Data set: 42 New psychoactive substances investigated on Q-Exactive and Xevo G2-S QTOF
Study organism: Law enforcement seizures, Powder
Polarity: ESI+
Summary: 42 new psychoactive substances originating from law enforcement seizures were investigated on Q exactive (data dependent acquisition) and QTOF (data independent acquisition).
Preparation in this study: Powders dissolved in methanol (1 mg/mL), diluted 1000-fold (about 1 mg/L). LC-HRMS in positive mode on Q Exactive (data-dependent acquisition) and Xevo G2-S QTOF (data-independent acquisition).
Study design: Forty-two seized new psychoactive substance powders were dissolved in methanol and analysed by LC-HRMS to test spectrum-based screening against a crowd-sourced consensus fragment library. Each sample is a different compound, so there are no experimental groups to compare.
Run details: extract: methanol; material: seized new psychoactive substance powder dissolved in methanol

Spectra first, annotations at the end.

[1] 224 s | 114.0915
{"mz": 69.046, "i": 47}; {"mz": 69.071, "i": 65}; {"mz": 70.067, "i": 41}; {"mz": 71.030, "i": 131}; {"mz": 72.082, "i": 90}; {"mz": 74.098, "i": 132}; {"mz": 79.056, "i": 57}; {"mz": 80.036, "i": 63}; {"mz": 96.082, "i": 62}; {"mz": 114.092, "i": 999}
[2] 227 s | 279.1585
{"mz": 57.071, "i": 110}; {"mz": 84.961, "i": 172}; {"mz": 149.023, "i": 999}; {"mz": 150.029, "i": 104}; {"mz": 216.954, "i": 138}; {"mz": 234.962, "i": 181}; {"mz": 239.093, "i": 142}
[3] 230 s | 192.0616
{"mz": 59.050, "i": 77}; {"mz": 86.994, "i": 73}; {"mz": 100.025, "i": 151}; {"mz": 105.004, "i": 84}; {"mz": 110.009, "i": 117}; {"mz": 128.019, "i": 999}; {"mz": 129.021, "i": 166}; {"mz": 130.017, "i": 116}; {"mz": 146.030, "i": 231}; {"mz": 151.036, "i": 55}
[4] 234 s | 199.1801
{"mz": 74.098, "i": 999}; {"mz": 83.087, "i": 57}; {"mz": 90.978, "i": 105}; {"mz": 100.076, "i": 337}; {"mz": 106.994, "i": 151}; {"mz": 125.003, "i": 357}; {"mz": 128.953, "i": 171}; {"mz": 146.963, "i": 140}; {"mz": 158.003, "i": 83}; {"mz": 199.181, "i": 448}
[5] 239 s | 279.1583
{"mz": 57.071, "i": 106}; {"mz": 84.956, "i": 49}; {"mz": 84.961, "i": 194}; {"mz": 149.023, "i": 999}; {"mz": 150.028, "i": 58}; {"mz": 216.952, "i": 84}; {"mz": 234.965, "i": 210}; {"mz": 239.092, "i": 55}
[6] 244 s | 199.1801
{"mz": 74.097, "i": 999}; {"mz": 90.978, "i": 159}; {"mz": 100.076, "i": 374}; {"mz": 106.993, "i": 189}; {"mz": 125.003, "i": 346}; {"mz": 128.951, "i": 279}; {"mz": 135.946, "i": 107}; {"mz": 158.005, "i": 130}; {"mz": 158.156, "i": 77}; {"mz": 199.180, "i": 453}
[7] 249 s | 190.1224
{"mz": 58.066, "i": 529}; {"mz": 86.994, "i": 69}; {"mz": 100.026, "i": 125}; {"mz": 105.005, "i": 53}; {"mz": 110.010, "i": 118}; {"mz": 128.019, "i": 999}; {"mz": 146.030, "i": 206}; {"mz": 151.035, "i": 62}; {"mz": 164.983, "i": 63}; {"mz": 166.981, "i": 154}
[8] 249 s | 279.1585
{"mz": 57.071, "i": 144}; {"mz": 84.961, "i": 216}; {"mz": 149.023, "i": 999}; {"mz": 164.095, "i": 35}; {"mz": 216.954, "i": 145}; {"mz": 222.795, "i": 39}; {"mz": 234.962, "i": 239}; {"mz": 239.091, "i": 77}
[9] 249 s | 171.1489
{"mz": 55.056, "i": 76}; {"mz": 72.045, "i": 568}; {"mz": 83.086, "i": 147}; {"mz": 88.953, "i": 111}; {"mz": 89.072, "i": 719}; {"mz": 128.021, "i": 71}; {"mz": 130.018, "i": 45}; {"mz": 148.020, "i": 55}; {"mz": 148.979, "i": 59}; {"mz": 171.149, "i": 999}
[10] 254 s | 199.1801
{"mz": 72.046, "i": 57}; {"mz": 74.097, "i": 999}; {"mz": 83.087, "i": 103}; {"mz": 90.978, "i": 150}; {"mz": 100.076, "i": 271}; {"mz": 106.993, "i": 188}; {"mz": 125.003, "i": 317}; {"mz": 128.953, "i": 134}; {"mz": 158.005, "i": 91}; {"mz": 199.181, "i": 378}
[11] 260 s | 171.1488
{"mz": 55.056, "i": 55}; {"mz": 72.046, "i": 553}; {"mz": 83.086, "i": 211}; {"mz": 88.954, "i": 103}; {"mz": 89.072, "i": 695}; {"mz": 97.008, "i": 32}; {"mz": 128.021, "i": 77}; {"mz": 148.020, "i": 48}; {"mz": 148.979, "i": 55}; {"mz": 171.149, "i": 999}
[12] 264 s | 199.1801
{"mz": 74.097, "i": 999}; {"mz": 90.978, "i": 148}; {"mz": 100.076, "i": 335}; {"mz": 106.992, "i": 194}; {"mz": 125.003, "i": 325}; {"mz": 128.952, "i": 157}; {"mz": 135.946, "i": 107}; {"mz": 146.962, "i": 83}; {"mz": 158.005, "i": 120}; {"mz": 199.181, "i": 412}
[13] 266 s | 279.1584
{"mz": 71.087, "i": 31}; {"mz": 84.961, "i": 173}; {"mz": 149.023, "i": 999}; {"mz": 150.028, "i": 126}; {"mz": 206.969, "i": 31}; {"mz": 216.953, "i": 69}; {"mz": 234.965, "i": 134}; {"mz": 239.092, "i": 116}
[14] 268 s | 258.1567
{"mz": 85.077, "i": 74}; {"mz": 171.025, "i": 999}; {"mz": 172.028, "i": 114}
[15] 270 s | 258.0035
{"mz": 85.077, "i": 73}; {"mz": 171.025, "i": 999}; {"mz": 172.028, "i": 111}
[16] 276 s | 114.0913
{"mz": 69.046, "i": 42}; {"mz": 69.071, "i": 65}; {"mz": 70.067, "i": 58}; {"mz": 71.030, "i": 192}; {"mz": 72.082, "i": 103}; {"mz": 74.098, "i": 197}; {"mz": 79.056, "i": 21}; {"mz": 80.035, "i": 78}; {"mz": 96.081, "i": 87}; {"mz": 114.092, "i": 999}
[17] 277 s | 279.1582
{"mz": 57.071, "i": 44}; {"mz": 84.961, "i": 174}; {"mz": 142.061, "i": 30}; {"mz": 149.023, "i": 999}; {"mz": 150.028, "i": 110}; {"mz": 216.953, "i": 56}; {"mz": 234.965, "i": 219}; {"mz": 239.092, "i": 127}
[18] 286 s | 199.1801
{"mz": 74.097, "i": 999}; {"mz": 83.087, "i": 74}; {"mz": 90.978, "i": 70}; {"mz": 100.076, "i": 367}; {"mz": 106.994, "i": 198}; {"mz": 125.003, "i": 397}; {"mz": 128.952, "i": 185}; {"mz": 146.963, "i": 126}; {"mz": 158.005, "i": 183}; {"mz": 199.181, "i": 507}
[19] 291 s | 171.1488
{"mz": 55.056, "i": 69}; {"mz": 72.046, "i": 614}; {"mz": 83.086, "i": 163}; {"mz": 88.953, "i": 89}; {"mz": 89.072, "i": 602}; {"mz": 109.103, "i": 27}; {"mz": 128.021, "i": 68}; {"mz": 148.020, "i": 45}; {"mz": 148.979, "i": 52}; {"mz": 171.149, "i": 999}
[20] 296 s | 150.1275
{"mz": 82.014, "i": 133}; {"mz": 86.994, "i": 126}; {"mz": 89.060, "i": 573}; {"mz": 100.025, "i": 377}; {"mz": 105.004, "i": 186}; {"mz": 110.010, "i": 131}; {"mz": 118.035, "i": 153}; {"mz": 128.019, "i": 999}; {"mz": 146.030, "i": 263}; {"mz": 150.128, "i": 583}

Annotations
1 (114.0915): Likely formula C6H11NO ([M+H]+, ion C6H12NO+).
Peak formulas, by exact mass: 69.071 C5H9+ (CH3NO lost); 70.067 C4H8N+ (C2H4O lost); 72.082 C4H10N+ (C2H2O lost); 79.056 C6H7+ (H2O + NH3 lost); 96.082 C6H10N+ (H2O lost); 114.092 C6H12NO+ (precursor)
Candidates for C6H11NO [M+H]+, with the chance of each: 39% Caprolactam, OC1=NCCCCC1; 3% azepan-4-one, O=C1CCCNCC1; 3% 2-Acetylpyrrolidine, CC(=O)C1CCCN1; 55% other
2 (279.1585): Likely formula C16H22O4 ([M+H]+, ion C16H23O4+). Class: Benzene and substituted derivatives.
Peak formulas, by exact mass: 57.071 C4H9+; 149.023 C8H5O3+
Candidates for C16H22O4 [M+H]+, with the chance of each: 47% Dibutyl phthalate, CCCCOC(=O)c1ccccc1C(=O)OCCCC; 7% Diisobutyl phthalate, CC(C)COC(=O)c1ccccc1C(=O)OCC(C)C; 46% other
3 (192.0616): No confident match or formula.
4 (199.1801): Likely formula C11H22N2O ([M+H]+, ion C11H23N2O+).
Peak formulas, by exact mass: 74.098 C4H12N+; 83.087 C6H11+; 100.076 C5H10NO+ (C6H13N lost); 199.181 C11H23N2O+ (precursor)
Candidates for C11H22N2O [M+H]+, with the chance of each: 45% 3-cyclohexyl-1,1-diethylurea, CCN(CC)C(=O)NC1CCCCC1; 55% other
5 (279.1583): Likely formula C16H22O4 ([M+H]+, ion C16H23O4+). Class: Benzene and substituted derivatives.
Peak formulas, by exact mass: 57.071 C4H9+; 149.023 C8H5O3+
Candidates for C16H22O4 [M+H]+, with the chance of each: 30% Dibutyl phthalate, CCCCOC(=O)c1ccccc1C(=O)OCCCC; 15% Diisobutyl phthalate, CC(C)COC(=O)c1ccccc1C(=O)OCC(C)C; 3% MEHP, CCCCC(CC)COC(=O)c1ccccc1C(=O)O; 52% other
6 (199.1801): Likely formula C11H22N2O ([M+H]+, ion C11H23N2O+).
Peak formulas, by exact mass: 74.097 C4H12N+; 100.076 C5H10NO+ (C6H13N lost); 158.156 C9H20NO+ (C2H3N lost); 199.180 C11H23N2O+ (precursor)
Candidates for C11H22N2O [M+H]+, with the chance of each: 36% 3-cyclohexyl-1,1-diethylurea, CCN(CC)C(=O)NC1CCCCC1; 64% other
7 (190.1224): Not annotated.
8 (279.1585): Likely formula C16H22O4 ([M+H]+, ion C16H23O4+). Class: Benzene and substituted derivatives.
Peak formulas, by exact mass: 57.071 C4H9+; 149.023 C8H5O3+
Candidates for C16H22O4 [M+H]+, with the chance of each: 30% Dibutyl phthalate, CCCCOC(=O)c1ccccc1C(=O)OCCCC; 15% Diisobutyl phthalate, CC(C)COC(=O)c1ccccc1C(=O)OCC(C)C; 3% MEHP, CCCCC(CC)COC(=O)c1ccccc1C(=O)O; 52% other
9 (171.1489): Likely formula C9H18N2O ([M+H]+, ion C9H19N2O+).
Peak formulas, by exact mass: 55.056 C4H7+; 72.045 C3H6NO+ (C6H13N lost); 83.086 C6H11+ (C3H8N2O lost); 89.072 C3H9N2O+ (C6H10 lost); 171.149 C9H19N2O+ (precursor)
Candidates for C9H18N2O [M+H]+, with the chance of each: 49% 3-Cyclohexyl-1,1-dimethylurea, CN(C)C(=O)NC1CCCCC1; 51% other
10 (199.1801): Likely formula C11H22N2O ([M+H]+, ion C11H23N2O+). Class: Organic carbonic acids and derivatives.
Peak formulas, by exact mass: 72.046 C3H6NO+; 74.097 C4H12N+; 83.087 C6H11+; 100.076 C5H10NO+ (C6H13N lost); 199.181 C11H23N2O+ (precursor)
Candidates for C11H22N2O [M+H]+, with the chance of each: 36% 3-cyclohexyl-1,1-diethylurea, CCN(CC)C(=O)NC1CCCCC1; 64% other
11 (171.1488): Likely formula C9H18N2O ([M+H]+, ion C9H19N2O+).
Peak formulas, by exact mass: 55.056 C4H7+; 72.046 C3H6NO+ (C6H13N lost); 83.086 C6H11+ (C3H8N2O lost); 89.072 C3H9N2O+ (C6H10 lost); 171.149 C9H19N2O+ (precursor)
Candidates for C9H18N2O [M+H]+, with the chance of each: 49% 3-Cyclohexyl-1,1-dimethylurea, CN(C)C(=O)NC1CCCCC1; 51% other
12 (199.1801): Likely formula C11H22N2O ([M+H]+, ion C11H23N2O+). Class: Organic carbonic acids and derivatives.
Peak formulas, by exact mass: 74.097 C4H12N+; 100.076 C5H10NO+ (C6H13N lost); 199.181 C11H23N2O+ (precursor)
Candidates for C11H22N2O [M+H]+, with the chance of each: 36% 3-cyclohexyl-1,1-diethylurea, CCN(CC)C(=O)NC1CCCCC1; 64% other
13 (279.1584): Likely formula C16H22O4 ([M+H]+, ion C16H23O4+). Class: Benzene and substituted derivatives.
Peak formulas, by exact mass: 149.023 C8H5O3+
Candidates for C16H22O4 [M+H]+, with the chance of each: 26% Dibutyl phthalate, CCCCOC(=O)c1ccccc1C(=O)OCCCC; 4% Diisobutyl phthalate, CC(C)COC(=O)c1ccccc1C(=O)OCC(C)C; 4% Octyl hydrogen phthalate, CCCCCCCCOC(=O)c1ccccc1C(=O)O; 66% other
14 (258.1567): Unassigned.
15 (258.0035): Unknown.
16 (114.0913): Likely formula C6H11NO ([M+H]+, ion C6H12NO+).
Peak formulas, by exact mass: 69.071 C5H9+ (CH3NO lost); 70.067 C4H8N+ (C2H4O lost); 72.082 C4H10N+ (C2H2O lost); 79.056 C6H7+ (H2O + NH3 lost); 96.081 C6H10N+ (H2O lost); 114.092 C6H12NO+ (precursor)
Candidates for C6H11NO [M+H]+, with the chance of each: 39% Caprolactam, OC1=NCCCCC1; 3% azepan-4-one, O=C1CCCNCC1; 3% 2-Acetylpyrrolidine, CC(=O)C1CCCN1; 55% other
17 (279.1582): Likely formula C16H22O4 ([M+H]+, ion C16H23O4+). Class: Benzene and substituted derivatives.
Peak formulas, by exact mass: 57.071 C4H9+; 149.023 C8H5O3+
Candidates for C16H22O4 [M+H]+, with the chance of each: 30% Dibutyl phthalate, CCCCOC(=O)c1ccccc1C(=O)OCCCC; 15% Diisobutyl phthalate, CC(C)COC(=O)c1ccccc1C(=O)OCC(C)C; 3% MEHP, CCCCC(CC)COC(=O)c1ccccc1C(=O)O; 52% other
18 (199.1801): Likely formula C11H22N2O ([M+H]+, ion C11H23N2O+). Class: Organic carbonic acids and derivatives.
Peak formulas, by exact mass: 74.097 C4H12N+; 83.087 C6H11+; 100.076 C5H10NO+ (C6H13N lost); 199.181 C11H23N2O+ (precursor)
Candidates for C11H22N2O [M+H]+, with the chance of each: 36% 3-cyclohexyl-1,1-diethylurea, CCN(CC)C(=O)NC1CCCCC1; 64% other
19 (171.1488): Likely formula C9H18N2O ([M+H]+, ion C9H19N2O+).
Peak formulas, by exact mass: 55.056 C4H7+; 72.046 C3H6NO+ (C6H13N lost); 83.086 C6H11+ (C3H8N2O lost); 89.072 C3H9N2O+ (C6H10 lost); 109.103 C8H13+ (CH6N2O lost); 171.149 C9H19N2O+ (precursor)
Candidates for C9H18N2O [M+H]+, with the chance of each: 49% 3-Cyclohexyl-1,1-dimethylurea, CN(C)C(=O)NC1CCCCC1; 51% other
20 (150.1275): No annotation.
